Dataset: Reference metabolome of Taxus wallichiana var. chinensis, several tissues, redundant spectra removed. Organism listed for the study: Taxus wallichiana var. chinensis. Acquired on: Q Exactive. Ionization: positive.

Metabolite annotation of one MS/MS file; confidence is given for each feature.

{"title": "F1", "prec_mz": 600.3168, "precursor_charge": "1+", "collision_energy": 27.5, "msms": [[91.0548, 0.847, "C7H7+"], [105.0705, 0.060, "C8H9+"], [107.0861, 0.056, "C8H11+"], [119.0494, 0.175, "C8H7O+"], [121.1014, 0.063, "C9H13+"], [134.0967, 0.294, "C9H12N+"], [164.1073, 0.072, "C10H14NO+"], [210.1126, 1.000, "C11H16NO3+"], [582.3060, 0.075, "C33H44NO8+ loss of H2O"], [600.3173, 0.781, "precursor"]]}
ID: Composition C33H46NO9+; not identified further.

{"title": "F2", "prec_mz": 606.2897, "precursor_charge": "1+", "collision_energy": 27.5, "msms": [[91.0548, 0.077, "C7H7+"], [97.0654, 0.068, "C6H9O+"], [105.0338, 1.000, "C7H5O+"], [105.0701, 0.060, "C8H9+"], [134.0967, 0.297], [143.0856, 0.066, "C11H11+"], [157.1006, 0.060, "C12H13+"], [159.0804, 0.165, "C11H11O+"], [161.0962, 0.134, "C11H13O+"], [169.1010, 0.060, "C13H13+"], [173.0960, 0.153, "C12H13O+"], [181.1010, 0.162, "C14H13+"], [195.1173, 0.061, "C15H15+"], [197.0963, 0.075, "C14H13O+"], [199.1114, 0.370, "C14H15O+"], [210.1129, 0.061, "C11H16NO3+"], [211.1102, 0.100], [213.1269, 0.068, "C15H17O+"], [225.1272, 0.136, "C16H17O+"], [227.1062, 0.335, "C15H15O2+"], [239.1422, 0.059], [253.1228, 0.163, "C17H17O2+"], [271.1332, 0.382, "C17H19O3+"], [311.1638, 0.187, "C20H23O3+"], [329.1740, 0.127, "C20H25O4+"], [331.1537, 0.500, "C19H23O5+"], [371.1857, 0.072, "C22H27O5+"], [493.2227, 0.147, "C29H33O7+ loss of C2H11NO4"]]}
ID: Composition C31H44NO11+; not identified further. Class: Prenol lipids.

{"title": "F3", "prec_mz": 607.2903, "precursor_charge": "1+", "collision_energy": 27.5, "msms": [[91.0547, 0.060, "C7H7+"], [93.0704, 0.099, "C7H9+"], [103.0547, 0.266, "C8H7+"], [105.0702, 0.132, "C8H9+"], [107.0860, 0.123, "C8H11+"], [119.0857, 0.226, "C9H11+"], [131.0493, 1.000, "C9H7O+"], [133.1010, 0.124, "C10H13+"], [143.0854, 0.157, "C11H11+"], [145.1010, 0.097, "C11H13+"], [149.0961, 0.107, "C10H13O+"], [169.1011, 0.145, "C13H13+"], [181.1010, 0.105, "C14H13+"], [183.1163, 0.101, "C14H15+"], [195.1168, 0.125, "C15H15+"], [197.1330, 0.059, "C15H17+"], [206.1086, 0.256, "C16H14+•"], [209.1325, 0.118, "C16H17+"], [211.1487, 0.094, "C16H19+"], [221.1331, 0.297, "C17H17+"], [237.1268, 0.098, "C17H17O+"], [239.1434, 0.158, "C17H19O+"], [246.1410, 0.159, "C19H18+•"], [251.1793, 0.152, "C19H23+"], [261.1635, 0.209, "C20H21+"], [264.1502, 0.101, "C19H20O+•"], [279.1742, 0.383, "C20H23O+"], [297.1851, 0.213, "C20H25O2+"]]}
ID: Composition C35H43O9+; not identified further.

{"title": "F4", "prec_mz": 607.2908, "precursor_charge": "1+", "collision_energy": 27.5, "msms": [[91.0545, 0.052, "C7H7+"], [93.0702, 0.051, "C7H9+"], [103.0547, 0.292, "C8H7+"], [105.0702, 0.081, "C8H9+"], [107.0860, 0.071, "C8H11+"], [119.0858, 0.141, "C9H11+"], [131.0492, 1.000, "C9H7O+"], [131.0855, 0.070, "C10H11+"], [133.1015, 0.060, "C10H13+"], [143.0856, 0.111, "C11H11+"], [145.1009, 0.079, "C11H13+"], [157.1011, 0.074, "C12H13+"], [161.0965, 0.054, "C11H13O+"], [169.1011, 0.099, "C13H13+"], [181.1008, 0.156, "C14H13+"], [183.1172, 0.077, "C14H15+"], [193.1020, 0.064, "C15H13+"], [195.1164, 0.125, "C15H15+"], [207.1172, 0.066, "C16H15+"], [209.1329, 0.074, "C16H17+"], [221.1324, 0.056, "C17H17+"], [237.1271, 0.064, "C17H17O+"], [246.1399, 0.053], [251.1799, 0.055, "C19H23+"], [261.1630, 0.099], [279.1741, 0.333, "C20H23O+"], [297.1850, 0.155, "C20H25O2+"], [339.1958, 0.062, "C22H27O3+"]]}
ID: Composition C35H43O9+; not identified further.

{"title": "F5", "prec_mz": 608.3217, "precursor_charge": "1+", "collision_energy": 27.5, "msms": [[72.0451, 0.148, "C3H6NO+"], [91.0548, 0.140, "C7H7+"], [93.0703, 0.139, "C7H9+"], [105.0704, 0.202, "C8H9+"], [107.0495, 0.558, "C7H7O+"], [107.0859, 0.222, "C8H11+"], [117.0702, 0.097, "C9H9+"], [119.0493, 0.139, "C8H7O+"], [119.0857, 0.819, "C9H11+"], [121.1014, 0.271, "C9H13+"], [131.0493, 0.180, "C9H7O+"], [131.0859, 0.114, "C10H11+"], [133.1011, 0.136, "C10H13+"], [134.0965, 0.397, "C9H12N+"], [135.0803, 0.157, "C9H11O+"], [137.0962, 0.190, "C9H13O+"], [147.0441, 0.116, "C9H7O2+"], [157.1010, 0.096, "C12H13+"], [183.1169, 0.459, "C14H15+"], [194.1176, 1.000, "C11H16NO2+"], [197.1327, 0.132, "C15H17+"], [207.1170, 0.099, "C16H15+"], [209.1322, 0.108, "C16H17+"], [239.1794, 0.098, "C18H23+"], [249.1629, 0.143], [267.1740, 0.486, "C19H23O+"], [285.1840, 0.139], [608.3225, 0.655, "precursor"]]}
ID: Composition C35H46NO8+; not identified further.

{"title": "F6", "prec_mz": 608.3218, "precursor_charge": "1+", "collision_energy": 27.5, "msms": [[79.0549, 0.050, "C6H7+"], [91.0548, 0.138, "C7H7+"], [93.0703, 0.149, "C7H9+"], [105.0701, 0.125, "C8H9+"], [107.0496, 0.483, "C7H7O+"], [109.1012, 0.049, "C8H13+"], [117.0702, 0.129, "C9H9+"], [119.0493, 0.072, "C8H7O+"], [119.0857, 0.903, "C9H11+"], [121.1013, 0.099, "C9H13+"], [131.0856, 0.057, "C10H11+"], [133.1019, 0.082, "C10H13+"], [134.0967, 0.234, "C9H12N+"], [135.0802, 0.123, "C9H11O+"], [137.0961, 0.254, "C9H13O+"], [147.0440, 0.067, "C9H7O2+"], [149.0598, 0.109, "C9H9O2+"], [157.1010, 0.070, "C12H13+"], [183.1167, 0.099, "C14H15+"], [194.1176, 1.000, "C11H16NO2+"], [197.1328, 0.049, "C15H17+"], [207.1013, 0.052, "C12H15O3+"], [249.1630, 0.048, "C19H21+"], [267.1748, 0.161, "C19H23O+"], [608.3219, 0.352, "precursor"]]}
ID: Composition C35H46NO8+; not identified further.

{"title": "F7", "prec_mz": 610.3370, "precursor_charge": "1+", "collision_energy": 27.5, "msms": [[79.0550, 0.105, "C6H7+"], [91.0548, 0.081, "C7H7+"], [95.0859, 0.038], [105.0341, 0.132, "C7H5O+"], [105.0703, 0.106, "C8H9+"], [107.0495, 1.000, "C7H7O+"], [107.0859, 0.067, "C8H11+"], [119.0857, 0.109, "C9H11+"], [121.1018, 0.060, "C9H13+"], [131.0854, 0.035], [133.1011, 0.064, "C10H13+"], [134.0967, 0.254, "C9H12N+"], [143.0862, 0.038], [145.1015, 0.107, "C11H13+"], [149.0597, 0.228, "C9H9O2+"], [157.1011, 0.031], [180.1026, 0.036], [181.1014, 0.039], [194.1176, 0.602, "C11H16NO2+"], [195.1170, 0.083, "C15H15+"], [209.1331, 0.070, "C16H17+"], [279.1742, 0.067, "C20H23O+"], [592.3282, 0.390, "C35H46NO7+ loss of H2O"], [610.3403, 0.647, "precursor"]]}
ID: C35H48NO8+; most likely C35H47NO8 as [M+H]+. No structure assigned. Class: Prenol lipids.

{"title": "F8", "prec_mz": 610.3376, "precursor_charge": "1+", "collision_energy": 27.5, "msms": [[74.0609, 0.041, "C3H8NO+"], [91.0548, 0.734, "C7H7+"], [105.0703, 0.082, "C8H9+"], [107.0859, 0.047, "C8H11+"], [119.0495, 0.159, "C8H7O+"], [119.0857, 0.062, "C9H11+"], [121.1012, 0.044, "C9H13+"], [131.0856, 0.048, "C10H11+"], [133.1015, 0.044, "C10H13+"], [134.0966, 0.178, "C9H12N+"], [145.1012, 0.063, "C11H13+"], [155.0856, 0.041, "C12H11+"], [157.1011, 0.063, "C12H13+"], [169.1010, 0.054, "C13H13+"], [171.1169, 0.048, "C13H15+"], [183.1178, 0.045, "C14H15+"], [197.1323, 0.066, "C15H17+"], [210.1124, 1.000, "C11H16NO3+"], [211.1485, 0.041, "C16H19+"], [253.1951, 0.056, "C19H25+"], [255.1738, 0.040, "C18H23O+"], [281.1897, 0.050, "C20H25O+"], [610.3373, 0.627, "precursor"]]}
ID: Composition C35H48NO8+; not identified further. Class: Prenol lipids.

{"title": "F9", "prec_mz": 610.3376, "precursor_charge": "1+", "collision_energy": 27.5, "msms": [[79.0549, 0.072, "C6H7+"], [91.0548, 0.042, "C7H7+"], [107.0496, 0.901, "C7H7O+"], [120.0810, 0.056, "C8H10N+"], [134.0966, 0.148, "C9H12N+"], [149.0597, 0.181, "C9H9O2+"], [179.0861, 0.033], [194.1178, 1.000, "C11H16NO2+"], [209.1326, 0.083, "C16H17+"], [550.2776, 0.084], [610.3384, 0.411, "precursor"]]}
ID: C35H48NO8+; most likely C35H47NO8 as [M+H]+. No structure assigned. Class: Prenol lipids.

{"title": "F10", "prec_mz": 610.3376, "precursor_charge": "1+", "collision_energy": 27.5, "msms": [[91.0547, 0.831, "C7H7+"], [105.0704, 0.080, "C8H9+"], [119.0493, 0.180, "C8H7O+"], [119.0858, 0.056, "C9H11+"], [134.0965, 0.167, "C9H12N+"], [143.0859, 0.056, "C11H11+"], [147.1167, 0.050, "C11H15+"], [155.0857, 0.052, "C12H11+"], [157.1010, 0.064, "C12H13+"], [171.1168, 0.047, "C13H15+"], [197.1327, 0.060, "C15H17+"], [210.1124, 1.000, "C11H16NO3+"], [255.1742, 0.071, "C18H23O+"], [281.1901, 0.058, "C20H25O+"], [610.3373, 0.821, "precursor"]]}
ID: Composition C35H48NO8+; not identified further. Class: Prenol lipids.

{"title": "F11", "prec_mz": 610.3376, "precursor_charge": "1+", "collision_energy": 27.5, "msms": [[79.0550, 0.071, "C6H7+"], [91.0548, 0.056, "C7H7+"], [93.0704, 0.081, "C7H9+"], [95.0860, 0.230, "C7H11+"], [105.0339, 0.059, "C7H5O+"], [105.0705, 0.130, "C8H9+"], [107.0495, 1.000, "C7H7O+"], [107.0859, 0.052, "C8H11+"], [119.0857, 0.134, "C9H11+"], [121.1015, 0.072, "C9H13+"], [123.0804, 0.151, "C8H11O+"], [131.0857, 0.032], [133.1014, 0.056, "C10H13+"], [134.0968, 0.103, "C9H12N+"], [135.1173, 0.060, "C10H15+"], [143.0864, 0.050, "C11H11+"], [145.1014, 0.072, "C11H13+"], [149.0598, 0.200, "C9H9O2+"], [157.1015, 0.089, "C12H13+"], [169.1016, 0.060, "C13H13+"], [181.1022, 0.031], [183.1172, 0.056, "C14H15+"], [194.1178, 0.792, "C11H16NO2+"], [195.1176, 0.069, "C15H15+"], [209.1331, 0.072, "C16H17+"], [251.1792, 0.033], [271.1690, 0.093, "C18H23O2+"], [610.3386, 0.982, "precursor"]]}
ID: Composition C35H48NO8+; not identified further. Class: Prenol lipids.

{"title": "F12", "prec_mz": 610.3377, "precursor_charge": "1+", "collision_energy": 27.5, "msms": [[91.0548, 0.794, "C7H7+"], [93.0701, 0.040, "C7H9+"], [95.0862, 0.038], [105.0703, 0.088, "C8H9+"], [107.0860, 0.045, "C8H11+"], [119.0494, 0.143, "C8H7O+"], [119.0857, 0.085, "C9H11+"], [121.1012, 0.056, "C9H13+"], [131.0857, 0.051, "C10H11+"], [133.1013, 0.051, "C10H13+"], [134.0966, 0.163, "C9H12N+"], [135.1169, 0.043, "C10H15+"], [145.1014, 0.064, "C11H13+"], [155.0857, 0.053, "C12H11+"], [157.1014, 0.039], [169.1011, 0.052, "C13H13+"], [171.1162, 0.040, "C13H15+"], [183.1170, 0.061, "C14H15+"], [197.1328, 0.058, "C15H17+"], [210.1124, 1.000, "C11H16NO3+"], [253.1956, 0.043, "C19H25+"], [255.1738, 0.042, "C18H23O+"], [281.1900, 0.058, "C20H25O+"], [610.3374, 0.786, "precursor"]]}
ID: Composition C35H48NO8+; not identified further. Class: Prenol lipids.

{"title": "F13", "prec_mz": 610.3378, "precursor_charge": "1+", "collision_energy": 27.5, "msms": [[91.0548, 0.765, "C7H7+"], [105.0706, 0.070, "C8H9+"], [119.0494, 0.149, "C8H7O+"], [119.0858, 0.059, "C9H11+"], [121.1013, 0.041, "C9H13+"], [131.0856, 0.047, "C10H11+"], [133.1017, 0.052, "C10H13+"], [134.0966, 0.175, "C9H12N+"], [145.1016, 0.037], [157.1016, 0.056, "C12H13+"], [169.1014, 0.054, "C13H13+"], [183.1168, 0.051, "C14H15+"], [195.1170, 0.040, "C15H15+"], [197.1330, 0.058, "C15H17+"], [210.1125, 1.000, "C11H16NO3+"], [211.1476, 0.036], [253.1949, 0.040, "C19H25+"], [255.1750, 0.063, "C18H23O+"], [281.1906, 0.052, "C20H25O+"], [610.3379, 0.705, "precursor"]]}
ID: Composition C35H48NO8+; not identified further.

{"title": "F14", "prec_mz": 610.3378, "precursor_charge": "1+", "collision_energy": 27.5, "msms": [[91.0548, 0.825, "C7H7+"], [105.0703, 0.088, "C8H9+"], [107.0858, 0.060, "C8H11+"], [109.1017, 0.045, "C8H13+"], [119.0494, 0.149, "C8H7O+"], [119.0856, 0.062, "C9H11+"], [121.1013, 0.044, "C9H13+"], [131.0853, 0.054, "C10H11+"], [133.1011, 0.046, "C10H13+"], [134.0963, 0.176, "C9H12N+"], [143.0855, 0.050, "C11H11+"], [147.1169, 0.042, "C11H15+"], [155.0856, 0.059, "C12H11+"], [157.1012, 0.055, "C12H13+"], [159.1169, 0.057, "C12H15+"], [169.1013, 0.066, "C13H13+"], [171.1165, 0.043, "C13H15+"], [183.1174, 0.053, "C14H15+"], [197.1329, 0.062, "C15H17+"], [210.1123, 1.000, "C11H16NO3+"], [253.1951, 0.044, "C19H25+"], [255.1743, 0.059, "C18H23O+"], [281.1904, 0.062, "C20H25O+"], [610.3372, 0.784, "precursor"]]}
ID: Composition C35H48NO8+; not identified further. Class: Prenol lipids.

{"title": "F15", "prec_mz": 610.3379, "precursor_charge": "1+", "collision_energy": 27.5, "msms": [[79.0549, 0.074, "C6H7+"], [91.0549, 0.043, "C7H7+"], [105.0703, 0.041, "C8H9+"], [107.0495, 0.824, "C7H7O+"], [119.0862, 0.045, "C9H11+"], [121.1018, 0.049, "C9H13+"], [134.0970, 0.052, "C9H12N+"], [145.1015, 0.035], [149.0599, 0.175, "C9H9O2+"], [157.1019, 0.044, "C12H13+"], [194.1177, 1.000, "C11H16NO2+"], [209.1333, 0.048, "C16H17+"], [271.1703, 0.056, "C18H23O2+"], [279.1759, 0.060], [297.1853, 0.097, "C20H25O2+"], [610.3397, 0.495, "precursor"]]}
ID: Composition C35H48NO8+; not identified further. Class: Prenol lipids.

{"title": "F16", "prec_mz": 610.3379, "precursor_charge": "1+", "collision_energy": 27.5, "msms": [[79.0549, 0.056, "C6H7+"], [105.0339, 0.054, "C7H5O+"], [107.0496, 1.000, "C7H7O+"], [134.0965, 0.082, "C9H12N+"], [149.0598, 0.247, "C9H9O2+"], [194.1176, 0.963, "C11H16NO2+"], [552.2966, 0.075, "C32H42NO7+ loss of C3H6O"], [610.3379, 0.604, "precursor"]]}
ID: C35H48NO8+; most likely C35H47NO8 as [M+H]+. No structure assigned. Class: Prenol lipids.

{"title": "F17", "prec_mz": 610.3379, "precursor_charge": "1+", "collision_energy": 27.5, "msms": [[79.0549, 0.074, "C6H7+"], [91.0549, 0.043, "C7H7+"], [105.0703, 0.041, "C8H9+"], [107.0495, 0.824, "C7H7O+"], [119.0862, 0.045, "C9H11+"], [121.1018, 0.049, "C9H13+"], [134.0970, 0.052, "C9H12N+"], [145.1015, 0.035], [149.0599, 0.175, "C9H9O2+"], [157.1019, 0.044, "C12H13+"], [194.1177, 1.000, "C11H16NO2+"], [209.1333, 0.048, "C16H17+"], [271.1703, 0.056, "C18H23O2+"], [279.1759, 0.060], [297.1853, 0.097, "C20H25O2+"], [610.3397, 0.495, "precursor"]]}
ID: Composition C35H48NO8+; not identified further. Class: Prenol lipids.

{"title": "F18", "prec_mz": 610.3379, "precursor_charge": "1+", "collision_energy": 27.5, "msms": [[79.0551, 0.070, "C6H7+"], [105.0702, 0.033], [107.0495, 0.993, "C7H7O+"], [134.0969, 0.072, "C9H12N+"], [149.0597, 0.205, "C9H9O2+"], [157.1013, 0.034], [181.1013, 0.036], [194.1177, 1.000, "C11H16NO2+"], [195.1173, 0.045, "C15H15+"], [209.1330, 0.045, "C16H17+"], [251.1798, 0.031], [279.1739, 0.032], [297.1837, 0.075], [610.3380, 0.483, "precursor"]]}
ID: Composition C35H48NO8+; not identified further. Class: Prenol lipids.

{"title": "F19", "prec_mz": 610.3388, "precursor_charge": "1+", "collision_energy": 27.5, "msms": [[79.0550, 0.074, "C6H7+"], [91.0546, 0.039], [105.0703, 0.035], [107.0496, 1.000, "C7H7O+"], [119.0857, 0.043, "C9H11+"], [134.0965, 0.111, "C9H12N+"], [143.0858, 0.032], [149.0597, 0.203, "C9H9O2+"], [169.1009, 0.053, "C13H13+"], [179.0853, 0.034], [181.1008, 0.053, "C14H13+"], [193.1012, 0.041, "C15H13+"], [194.1177, 0.722, "C11H16NO2+"], [195.1166, 0.079, "C15H15+"], [206.1095, 0.074], [209.1328, 0.050, "C16H17+"], [211.1481, 0.062, "C16H19+"], [221.1325, 0.138, "C17H17+"], [223.1118, 0.047, "C16H15O+"], [237.1280, 0.047, "C17H17O+"], [239.1432, 0.084, "C17H19O+"], [279.1747, 0.116, "C20H23O+"], [417.2268, 0.038], [534.2850, 0.095, "C32H40NO6+ loss of C3H8O2"], [552.2951, 0.092, "C32H42NO7+ loss of C3H6O"], [592.3211, 0.038], [610.3410, 0.732, "precursor"]]}
ID: C35H48NO8+; most likely C35H47NO8 as [M+H]+. No structure assigned.

{"title": "F20", "prec_mz": 610.3585, "precursor_charge": "1+", "collision_energy": 27.5, "msms": [[81.0706, 0.055, "C6H9+"], [93.0707, 0.171, "C7H9+"], [95.0496, 0.134, "C6H7O+"], [95.0861, 0.120, "C7H11+"], [105.0703, 0.125, "C8H9+"], [107.0859, 0.173, "C8H11+"], [109.1015, 0.141, "C8H13+"], [117.0698, 0.096, "C9H9+"], [119.0857, 0.504, "C9H11+"], [121.1015, 0.114, "C9H13+"], [133.1012, 1.000, "C10H13+"], [135.0804, 0.091, "C9H11O+"], [145.1012, 0.538, "C11H13+"], [147.1167, 0.154, "C11H15+"], [157.1009, 0.164, "C12H13+"], [159.1168, 0.158, "C12H15+"], [163.1117, 0.217, "C11H15O+"], [171.1170, 0.127, "C13H15+"], [173.1322, 0.103, "C13H17+"], [183.1172, 0.109, "C14H15+"], [195.1172, 0.188, "C15H15+"], [197.1326, 0.109, "C15H17+"], [209.1328, 0.269, "C16H17+"], [223.1480, 0.204, "C17H19+"], [265.1946, 0.643, "C20H25+"], [283.2068, 0.095, "C20H27O+"], [385.2369, 0.233, "C24H33O4+"], [610.3580, 0.516, "precursor"]]}
ID: C32H52NO10+; most likely C32H48O10 as [M+NH4]+. No structure assigned. Class: Prenol lipids.

{"title": "F21", "prec_mz": 612.3525, "precursor_charge": "1+", "collision_energy": 27.5, "msms": [[91.0547, 0.669, "C7H7+"], [105.0702, 0.034], [107.0859, 0.034], [119.0493, 0.103, "C8H7O+"], [119.0854, 0.061, "C9H11+"], [121.1011, 0.042, "C9H13+"], [131.0854, 0.034], [133.1011, 0.044, "C10H13+"], [134.0965, 0.126, "C9H12N+"], [135.1166, 0.031], [145.1014, 0.034], [157.1010, 0.042, "C12H13+"], [209.1321, 0.040, "C16H17+"], [210.1123, 1.000, "C11H16NO3+"], [223.1480, 0.031], [265.1949, 0.086, "C20H25+"], [612.3528, 0.083, "precursor"]]}
ID: Composition C35H50NO8+; not identified further. Class: Prenol lipids.

{"title": "F22", "prec_mz": 612.3528, "precursor_charge": "1+", "collision_energy": 27.5, "msms": [[79.0548, 0.101, "C6H7+"], [91.0548, 0.142, "C7H7+"], [93.0705, 0.065, "C7H9+"], [95.0860, 0.098, "C7H11+"], [105.0703, 0.102, "C8H9+"], [107.0495, 0.963, "C7H7O+"], [107.0861, 0.060, "C8H11+"], [119.0496, 0.037], [119.0857, 0.172, "C9H11+"], [121.1017, 0.050, "C9H13+"], [123.0807, 0.087, "C8H11O+"], [133.1011, 0.077, "C10H13+"], [134.0965, 0.097, "C9H12N+"], [143.0858, 0.042, "C11H11+"], [145.1011, 0.084, "C11H13+"], [149.0597, 0.201, "C9H9O2+"], [157.1012, 0.068, "C12H13+"], [169.1018, 0.045, "C13H13+"], [175.1126, 0.037], [183.1176, 0.040, "C14H15+"], [194.1176, 1.000, "C11H16NO2+"], [195.1174, 0.036], [209.1338, 0.046], [210.1127, 0.121, "C11H16NO3+"], [281.1918, 0.048], [299.2026, 0.047], [612.3544, 0.765, "precursor"]]}
ID: Composition C35H50NO8+; not identified further. Class: Prenol lipids.
